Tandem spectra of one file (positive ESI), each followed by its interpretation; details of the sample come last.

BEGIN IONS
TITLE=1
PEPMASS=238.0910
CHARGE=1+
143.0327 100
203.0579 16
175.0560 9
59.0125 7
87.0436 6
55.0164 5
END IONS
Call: Main product ions: 143.0327 C6H7O4+, 87.0436 C4H7O2+, 59.0125 C2H3O2+. Ion C8H16NO7+, likely [M+NH4]+ of C8H12O7; structure open. Estimated probability 0.99. Retention 2.9 min.
Possible structures for C8H12O7 [M+NH4]+ (probability): dimethyl (2R)-2-(formyloxymethyl)-2-hydroxybutanedioate, COC(=O)CC(O)(COC=O)C(=O)OC 0.07; dimethyl citrate, COC(=O)CC(O)(CC(=O)O)C(=O)OC 0.06; something else 0.87

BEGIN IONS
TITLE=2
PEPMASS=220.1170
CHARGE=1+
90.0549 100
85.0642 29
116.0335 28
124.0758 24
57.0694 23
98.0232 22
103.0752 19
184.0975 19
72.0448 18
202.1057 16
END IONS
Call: Peaks explained: 124.0758 C7H10NO+, 116.0335 C4H6NO3+, 98.0232 C4H4NO2+, 90.0549 C3H8NO2+, 85.0642 C5H9O+, 57.0694 C4H9+. Neutral formula C9H17NO5 ([M+H]+); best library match pantothenic acid, SMILES C(CC(=O)O)NC(=O)C(O)C(C)(C)CO. (Organic oxygen compounds > Organooxygen compounds). Retention 3.3 min.

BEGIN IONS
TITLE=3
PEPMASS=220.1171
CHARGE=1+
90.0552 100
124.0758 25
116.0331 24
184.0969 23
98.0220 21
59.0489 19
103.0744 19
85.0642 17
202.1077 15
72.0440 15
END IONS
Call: Fragment formulas: 124.0758 C7H10NO+, 116.0331 C4H6NO3+, 90.0552 C3H8NO2+. Tentative: pantothenic acid (C9H17NO5, [M+H]+), CC(C)(CO)C(O)C(=O)NCCC(=O)O, or a close isomer. Compound class: Organic oxygen compounds > Organooxygen compounds. Retention 3.3 min.

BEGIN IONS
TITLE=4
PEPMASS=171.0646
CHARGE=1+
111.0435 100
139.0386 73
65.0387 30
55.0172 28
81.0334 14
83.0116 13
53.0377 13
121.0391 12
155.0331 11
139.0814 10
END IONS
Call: Main product ions: 139.0386 C7H7O3+, 111.0435 C6H7O2+. Ion C8H11O4+, likely [M+H]+ of C8H10O4; structure open. Likely class: Phenols. Estimated probability 0.95. Retention 3.3 min.

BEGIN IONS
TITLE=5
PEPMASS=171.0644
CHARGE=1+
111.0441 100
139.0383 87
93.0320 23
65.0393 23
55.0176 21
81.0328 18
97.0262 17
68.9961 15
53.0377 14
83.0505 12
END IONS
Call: Fragment formulas: 139.0383 C7H7O3+, 111.0441 C6H7O2+, 65.0393 C5H5+. Ion C8H11O4+, likely [M+H]+ of C8H10O4; structure open. Likely class: Phenols. Estimated probability 0.97. Retention 3.4 min.

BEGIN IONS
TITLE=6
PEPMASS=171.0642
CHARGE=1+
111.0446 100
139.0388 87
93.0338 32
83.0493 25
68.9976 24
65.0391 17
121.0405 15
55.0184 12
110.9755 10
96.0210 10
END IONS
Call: Peaks explained: 139.0388 C7H7O3+, 111.0446 C6H7O2+, 93.0338 C6H5O+, 83.0493 C5H7O+, 65.0391 C5H5+, 55.0184 C3H3O+. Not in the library, but it fragments like 2,6-Dimethoxy-4-methylphenol (COc1cc(C)cc(OC)c1O) offset by +1.9793 = +O -CH2. Formula C8H10O4, [M+H]+. Treat the relationship as a lead only. Retention 3.4 min.

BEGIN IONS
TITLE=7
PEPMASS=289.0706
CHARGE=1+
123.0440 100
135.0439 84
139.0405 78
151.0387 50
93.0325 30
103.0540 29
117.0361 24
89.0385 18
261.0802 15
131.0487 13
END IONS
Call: Fragments: 151.0387 C8H7O3+, 135.0439 C8H7O2+, 123.0440 C7H7O2+. Ion C15H13O6+, likely [M+H]+ of C15H12O6; structure open. Estimated probability 0.92. Retention 3.4 min.
Possible structures for C15H12O6 [M+H]+ (probability): O=C1Cc2c(O)cc(O)cc2OC1c1ccc(O)c(O)c1 0.13; 2-(3,4-dihydroxyphenyl)-4H-chromene-4,5,7-triol, Oc1cc(O)c2c(c1)OC(c1ccc(O)c(O)c1)=CC2O 0.06; 4-(5,7-dihydroxy-2H-chromen-3-yl)benzene-1,2,3-triol, Oc1cc(O)c2c(c1)OCC(c1ccc(O)c(O)c1O)=C2 0.03; something else 0.78

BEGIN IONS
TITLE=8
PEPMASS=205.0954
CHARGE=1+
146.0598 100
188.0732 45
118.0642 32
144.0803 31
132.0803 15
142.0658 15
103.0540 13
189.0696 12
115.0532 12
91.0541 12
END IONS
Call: Fragment formulas: 146.0598 C9H8NO+, 144.0803 C10H10N+, 132.0803 C9H10N+, 118.0642 C8H8N+. Ion C11H13N2O2+, likely [M+H]+ of C11H12N2O2; structure open. Estimated probability 0.94. Retention 3.7 min.

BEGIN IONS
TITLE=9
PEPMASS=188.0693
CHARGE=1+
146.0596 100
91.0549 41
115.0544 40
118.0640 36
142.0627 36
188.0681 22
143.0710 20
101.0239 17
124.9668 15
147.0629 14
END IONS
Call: Peaks explained: 146.0596 C9H8NO+, 118.0640 C8H8N+, 115.0544 C9H7+, 91.0549 C7H7+. Ion formula C11H10NO2+; adduct and structure open. Estimated probability 0.99. Retention 3.7 min.

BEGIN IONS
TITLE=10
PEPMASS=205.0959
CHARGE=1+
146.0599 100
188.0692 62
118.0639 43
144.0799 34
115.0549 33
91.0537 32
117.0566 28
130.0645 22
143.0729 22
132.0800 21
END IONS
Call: Ion C11H13N2O2+, likely [M+H]+ of C11H12N2O2; structure open. Estimated probability 1.00. Retention 3.7 min.
Possible structures for C11H12N2O2 [M+H]+ (probability): Tryptophan, NC(Cc1c[nH]c2ccccc12)C(=O)O 0.42; something else 0.58

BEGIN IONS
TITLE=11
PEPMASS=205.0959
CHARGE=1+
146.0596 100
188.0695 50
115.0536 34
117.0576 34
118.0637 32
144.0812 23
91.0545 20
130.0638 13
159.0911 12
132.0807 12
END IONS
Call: Fragment formulas: 188.0695 C11H10NO2+, 146.0596 C9H8NO+, 144.0812 C10H10N+, 115.0536 C9H7+. Level 3: C11H12N2O2 | [M+H]+ | Tryptophan or isomer | O=C(O)C(N)Cc1c[nH]c2ccccc12. Retention 3.7 min.

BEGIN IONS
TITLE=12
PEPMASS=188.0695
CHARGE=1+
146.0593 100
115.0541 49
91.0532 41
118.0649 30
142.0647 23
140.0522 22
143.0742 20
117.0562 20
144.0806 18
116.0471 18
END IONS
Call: Fragment formulas: 146.0593 C9H8NO+, 144.0806 C10H10N+, 142.0647 C10H8N+, 118.0649 C8H8N+, 115.0541 C9H7+, 91.0532 C7H7+. Ion formula C11H10NO2+; adduct and structure open. Likely class: Indoles and derivatives. Estimated probability 0.99. Retention 3.7 min.

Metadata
Species: Nepenthes x ventrata
Instrument: Bruker Daltonics maXis series
Study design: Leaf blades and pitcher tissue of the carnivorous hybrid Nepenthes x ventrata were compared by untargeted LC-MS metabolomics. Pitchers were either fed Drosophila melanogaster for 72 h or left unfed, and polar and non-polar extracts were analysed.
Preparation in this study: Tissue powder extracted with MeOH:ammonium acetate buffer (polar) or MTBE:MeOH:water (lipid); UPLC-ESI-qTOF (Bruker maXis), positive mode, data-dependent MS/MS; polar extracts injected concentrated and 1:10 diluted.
Sample metadata: time: 72 h; method: concentrated injection, positive mode; material: pitcher tissue; treatment: untreated (no prey); extract: polar (methanol buffer)
Data set: MetaboLights MTBLS1783 - GNPS Metabolomics Analysis Reveals Tissue-Specific Metabolite Compositions in Leaf Blade and Traps of Carnivorous Nepenthes Plants.
Keywords: GNPS Metabolomics MetaboLights
